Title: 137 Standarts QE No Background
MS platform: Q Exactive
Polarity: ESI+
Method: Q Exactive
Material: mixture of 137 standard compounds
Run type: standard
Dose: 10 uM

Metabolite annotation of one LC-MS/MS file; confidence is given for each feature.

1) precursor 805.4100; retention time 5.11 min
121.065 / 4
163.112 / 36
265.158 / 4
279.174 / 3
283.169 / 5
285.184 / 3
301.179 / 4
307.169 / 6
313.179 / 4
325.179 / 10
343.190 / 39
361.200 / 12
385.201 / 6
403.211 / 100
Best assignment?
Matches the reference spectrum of Cortisone acetate. Formula C23H30O6, ion [2M+H]+, structure CC(=O)OCC(=O)C1(O)CCC2C3CCC4=CC(=O)CCC4(C)C3C(=O)CC21C.

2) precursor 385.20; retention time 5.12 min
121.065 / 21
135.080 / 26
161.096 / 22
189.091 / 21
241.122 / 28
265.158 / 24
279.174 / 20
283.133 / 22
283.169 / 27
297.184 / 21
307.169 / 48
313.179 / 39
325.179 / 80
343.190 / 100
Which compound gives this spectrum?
Level 2: Cortisone acetate | C23H30O6 | [M+H-H2O]+ | CC(=O)OCC(=O)C1(O)CCC2C3CCC4=CC(=O)CCC4(C)C3C(=O)CC21C

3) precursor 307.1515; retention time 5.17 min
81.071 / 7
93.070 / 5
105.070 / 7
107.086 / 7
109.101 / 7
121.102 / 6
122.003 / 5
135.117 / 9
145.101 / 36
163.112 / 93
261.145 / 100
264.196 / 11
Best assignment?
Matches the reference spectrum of Dihydroartemisinin. Formula C15H24O5, ion [M+Na]+, structure CC1CCC2C(C)C(O)OC3OC4(C)CCC1C32OO4. Regioisomers cannot be ruled out by MS2.

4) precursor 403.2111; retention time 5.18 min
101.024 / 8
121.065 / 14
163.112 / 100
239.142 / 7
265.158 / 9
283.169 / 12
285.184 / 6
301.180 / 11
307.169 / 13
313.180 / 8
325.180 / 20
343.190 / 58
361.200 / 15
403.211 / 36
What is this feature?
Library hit: Cortisone acetate; C23H30O6; [M+H]+; CC(=O)OCC(=O)C1(O)CCC2C3CC=C4CC(=O)CCC4(C)C3C(=O)CC21C.

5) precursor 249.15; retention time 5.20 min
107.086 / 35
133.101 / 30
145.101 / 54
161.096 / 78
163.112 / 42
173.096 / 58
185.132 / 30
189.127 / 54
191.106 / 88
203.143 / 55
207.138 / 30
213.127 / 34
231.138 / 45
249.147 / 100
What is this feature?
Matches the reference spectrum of Dihydroartemisinin. Formula C15H24O5, ion [M+H-2H2O]+, structure CC1CCC2C(C)C(O)OC3OC4(C)CCC1C32OO4. Regioisomers cannot be ruled out by MS2.

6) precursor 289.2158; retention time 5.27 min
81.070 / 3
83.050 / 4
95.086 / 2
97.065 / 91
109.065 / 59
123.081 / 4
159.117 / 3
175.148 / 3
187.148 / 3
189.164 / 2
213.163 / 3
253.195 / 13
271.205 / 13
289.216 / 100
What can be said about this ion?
Testosterone, C19H28O2, [M+H]+, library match (level 2). SMILES CC12CCC(=O)C=C1CCC1C2CCC2(C)C(O)CCC12 Stereochemistry is not determined.

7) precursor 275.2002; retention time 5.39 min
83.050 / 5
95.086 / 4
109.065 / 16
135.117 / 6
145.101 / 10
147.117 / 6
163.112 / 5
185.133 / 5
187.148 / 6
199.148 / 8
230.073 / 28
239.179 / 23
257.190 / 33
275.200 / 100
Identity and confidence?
Putatively Nandrolone (C18H26O2, [M+H]+): CC12CCC3C4CCC(=O)C=C4CCC3C1CCC2O Alternative with the same formula: CC12CCC3C4=C(CCC3C1CCC2O)CC(=O)CC4.

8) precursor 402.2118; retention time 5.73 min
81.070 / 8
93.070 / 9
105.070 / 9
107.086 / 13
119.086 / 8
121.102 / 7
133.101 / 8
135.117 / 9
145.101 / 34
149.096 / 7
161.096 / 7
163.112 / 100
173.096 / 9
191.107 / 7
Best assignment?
Putatively Artesunate (C19H28O8, [M+NH4]+): C1(C)C(OC(=O)CCC(=O)O)OC2OC3(C)CCC4C(C)CCC1C24OO3 A positional isomer or stereoisomer could give the same spectrum.

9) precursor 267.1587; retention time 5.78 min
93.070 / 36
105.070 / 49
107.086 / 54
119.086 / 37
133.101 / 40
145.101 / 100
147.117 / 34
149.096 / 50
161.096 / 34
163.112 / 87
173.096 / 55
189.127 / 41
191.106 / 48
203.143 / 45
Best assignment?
Neutral formula C15H24O5 ([M+H-H2O]+); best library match Dihydroartemisinin, SMILES CC1CCC2C(C)C(O)OC3OC4(C)CCC1C32OO4. Regioisomers cannot be ruled out by MS2.

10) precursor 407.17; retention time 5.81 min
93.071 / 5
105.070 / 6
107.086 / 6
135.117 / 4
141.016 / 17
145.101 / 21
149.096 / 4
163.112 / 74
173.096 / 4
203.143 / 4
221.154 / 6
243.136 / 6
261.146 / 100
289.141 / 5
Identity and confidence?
Level 2: Artesunate | C19H28O8 | [M+Na]+ | CC1CCC2C(C)C(OC(=O)CCC(=O)O)OC3OC4(C)CCC1C32OO4 Regioisomers cannot be ruled out by MS2.

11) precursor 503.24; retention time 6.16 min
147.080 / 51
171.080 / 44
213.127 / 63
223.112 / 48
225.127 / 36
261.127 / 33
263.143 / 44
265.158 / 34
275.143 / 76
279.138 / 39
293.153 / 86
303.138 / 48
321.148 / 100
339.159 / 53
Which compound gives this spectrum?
Putatively amcinonide (C28H35FO7, [M+H]+): CC(=O)OCC(=O)C12OC3(CCCC3)OC1CC1C3CC=C4CC(=O)C=CC4(C)C3(F)C(O)CC12C The spectrum does not separate it from CC(=O)OCC(=O)C12OC3(CCCC3)OC1CC1C3CCC4=CC(=O)C=CC4(C)C3(F)C(O)CC12C.

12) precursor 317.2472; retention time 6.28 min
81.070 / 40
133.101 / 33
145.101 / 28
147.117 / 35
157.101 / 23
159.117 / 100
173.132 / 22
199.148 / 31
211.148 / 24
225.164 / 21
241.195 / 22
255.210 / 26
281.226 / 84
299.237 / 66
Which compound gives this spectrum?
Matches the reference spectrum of pregnenolone. Formula C21H32O2, ion [M+H]+, structure CC(=O)C1CCC2C3CC=C4CC(O)CCC4(C)C3CCC12C.

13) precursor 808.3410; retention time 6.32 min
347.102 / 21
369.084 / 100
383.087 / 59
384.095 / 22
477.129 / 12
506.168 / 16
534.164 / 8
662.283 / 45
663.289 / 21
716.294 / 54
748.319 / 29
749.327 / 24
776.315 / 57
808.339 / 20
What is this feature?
Rifaximin, C43H51N3O11, [M+Na]+, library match (level 2). SMILES COC1C=COC2(C)Oc3c(C)c(O)c4c(O)c(c5c(nc6cc(C)ccn65)c4c3C2=O)NC(=O)C(C)=CC=CC(C)C(O)C(C)C(O)C(C)C(OC(C)=O)C1C Stereochemistry is not determined.

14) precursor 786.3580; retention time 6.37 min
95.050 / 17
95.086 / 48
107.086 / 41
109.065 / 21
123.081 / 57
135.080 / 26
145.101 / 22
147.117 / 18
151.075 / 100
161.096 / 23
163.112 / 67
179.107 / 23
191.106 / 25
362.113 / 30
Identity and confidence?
Rifaximin, C43H51N3O11, [M+H]+, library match (level 2). SMILES COC1C=COC2(C)Oc3c(C)c(O)c4c(O)c(c5c(nc6cc(C)ccn65)c4c3C2=O)NC(=O)C(C)=CC=CC(C)C(O)C(C)C(O)C(C)C(OC(C)=O)C1C

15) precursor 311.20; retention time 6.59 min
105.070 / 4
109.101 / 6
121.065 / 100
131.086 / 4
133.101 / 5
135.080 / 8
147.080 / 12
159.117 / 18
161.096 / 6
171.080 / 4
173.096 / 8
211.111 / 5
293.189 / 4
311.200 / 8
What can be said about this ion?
[M+H]+ of 17alpha-Ethinylestradiol-3-methylether (C21H26O2); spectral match. C#CC1(O)CCC2C3CCc4cc(OC)ccc4C3CCC21C

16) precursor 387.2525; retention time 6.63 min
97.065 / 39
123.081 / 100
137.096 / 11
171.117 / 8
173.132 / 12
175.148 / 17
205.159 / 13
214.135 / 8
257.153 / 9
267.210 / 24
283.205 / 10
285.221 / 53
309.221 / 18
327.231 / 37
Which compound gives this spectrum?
Level 2: Medroxyprogesterone acetate | C24H34O4 | [M+H]+ | CC(=O)OC1(C(C)=O)CCC2C3CC(C)C4=CC(=O)CCC4(C)C3CCC21C Regioisomers cannot be ruled out by MS2.

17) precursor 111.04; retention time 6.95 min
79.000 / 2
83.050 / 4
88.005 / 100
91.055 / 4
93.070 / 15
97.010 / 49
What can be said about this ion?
Not annotated.

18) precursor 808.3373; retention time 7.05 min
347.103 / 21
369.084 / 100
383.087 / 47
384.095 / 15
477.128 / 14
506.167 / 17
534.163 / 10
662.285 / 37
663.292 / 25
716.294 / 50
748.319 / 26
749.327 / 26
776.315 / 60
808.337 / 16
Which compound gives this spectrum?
Level 2: Rifaximin | C43H51N3O11 | [M+Na]+ | COC1C=COC2(C)Oc3c(C)c(O)c4c(O)c(c5c(nc6cc(C)ccn65)c4c3C2=O)NC(=O)C(C)=CC=CC(C)C(O)C(C)C(O)C(C)C(OC(C)=O)C1C

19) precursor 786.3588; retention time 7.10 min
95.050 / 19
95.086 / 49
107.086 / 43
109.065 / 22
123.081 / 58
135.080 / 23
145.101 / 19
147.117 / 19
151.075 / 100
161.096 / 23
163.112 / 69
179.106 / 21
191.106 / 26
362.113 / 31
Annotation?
C43H51N3O11, seen as [M+H]+. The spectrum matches Rifaximin, COC1C=COC2(C)Oc3c(C)c(O)c4c(O)c(c5c(nc6cc(C)ccn65)c4c3C2=O)NC(=O)C(C)=CC=CC(C)C(O)C(C)C(O)C(C)C(OC(C)=O)C1C (MSI level 2).

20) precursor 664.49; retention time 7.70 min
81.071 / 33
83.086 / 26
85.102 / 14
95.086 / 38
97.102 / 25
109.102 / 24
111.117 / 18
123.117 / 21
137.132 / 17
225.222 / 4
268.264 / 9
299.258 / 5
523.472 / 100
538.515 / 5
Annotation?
Fragments are those of a phosphatidylethanolamine. Mass fits PE 30:0, C35H70NO8P, as [M+H]+. Sum composition; the individual chains are not resolved.

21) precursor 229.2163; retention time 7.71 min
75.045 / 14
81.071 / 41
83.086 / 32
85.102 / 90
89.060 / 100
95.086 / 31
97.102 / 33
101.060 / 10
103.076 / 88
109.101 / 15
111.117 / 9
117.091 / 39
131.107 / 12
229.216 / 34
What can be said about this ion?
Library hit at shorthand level: FA 14:0 | C14H28O2 | [M+H]+.

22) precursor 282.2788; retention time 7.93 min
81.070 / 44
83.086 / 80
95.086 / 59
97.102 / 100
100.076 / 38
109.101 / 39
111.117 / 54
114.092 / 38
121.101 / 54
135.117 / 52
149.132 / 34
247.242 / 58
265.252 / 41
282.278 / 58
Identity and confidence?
Lipid FA 18:1 amide (C18H35NO, [M+H]+), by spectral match. Double-bond position and branching are not determined.

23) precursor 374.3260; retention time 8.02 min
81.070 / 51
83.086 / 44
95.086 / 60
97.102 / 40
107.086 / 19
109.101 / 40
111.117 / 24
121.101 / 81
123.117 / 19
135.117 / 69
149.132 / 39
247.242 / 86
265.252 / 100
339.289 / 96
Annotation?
MG 18:1, C21H40O4, [M+NH4]+ (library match).

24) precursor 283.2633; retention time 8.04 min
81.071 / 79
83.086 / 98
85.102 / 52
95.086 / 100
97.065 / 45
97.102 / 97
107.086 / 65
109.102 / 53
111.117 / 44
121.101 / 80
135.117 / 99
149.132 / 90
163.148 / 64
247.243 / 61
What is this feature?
C18H34O2, [M+H]+: FA 18:1 or an isomer (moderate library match).

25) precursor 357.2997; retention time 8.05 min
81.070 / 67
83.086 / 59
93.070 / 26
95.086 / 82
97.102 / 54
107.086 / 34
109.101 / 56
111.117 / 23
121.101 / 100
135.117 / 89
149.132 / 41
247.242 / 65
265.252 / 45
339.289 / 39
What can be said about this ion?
Lipid MG 18:1 (C21H40O4, [M+H]+), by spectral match. The chain is known only by its carbons and double bonds.

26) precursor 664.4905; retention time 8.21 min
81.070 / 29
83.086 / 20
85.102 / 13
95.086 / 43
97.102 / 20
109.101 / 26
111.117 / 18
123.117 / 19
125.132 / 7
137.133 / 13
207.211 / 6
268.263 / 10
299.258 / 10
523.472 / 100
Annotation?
PE 30:0, C35H70NO8P, [M+H]+; phosphatidylethanolamine by its class-specific fragments. Only the total of carbons and double bonds is known.

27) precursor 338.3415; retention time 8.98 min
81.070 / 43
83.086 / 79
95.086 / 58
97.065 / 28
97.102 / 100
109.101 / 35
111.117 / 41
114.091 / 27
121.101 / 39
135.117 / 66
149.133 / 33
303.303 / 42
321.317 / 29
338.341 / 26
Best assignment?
[M+H]+ of C22H43NO; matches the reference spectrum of C(CN)CCCCCCCCCCCCCC(=O)C1CCCCC1. The spectrum does not separate it from FA 22:1 amide.

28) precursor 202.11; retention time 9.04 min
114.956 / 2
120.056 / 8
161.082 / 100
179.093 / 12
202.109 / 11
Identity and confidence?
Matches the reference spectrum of Zeatin. Formula C10H13N5O, ion [M+H-H2O]+, structure CC(=CCNc1ncnc2[nH]cnc12)CO.

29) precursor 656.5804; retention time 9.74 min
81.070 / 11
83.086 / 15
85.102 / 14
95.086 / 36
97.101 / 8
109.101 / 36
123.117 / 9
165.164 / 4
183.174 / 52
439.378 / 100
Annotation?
Lipid: TG 36:0 (C39H74O6, [M+NH4]+). Sum composition; the individual chains are not resolved.

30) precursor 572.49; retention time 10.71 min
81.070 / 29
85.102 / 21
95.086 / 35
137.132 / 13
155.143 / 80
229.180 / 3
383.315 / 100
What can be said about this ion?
Level 3: TG 30:0 | C33H62O6 | [M+NH4]+. Sum composition; the individual chains are not resolved.
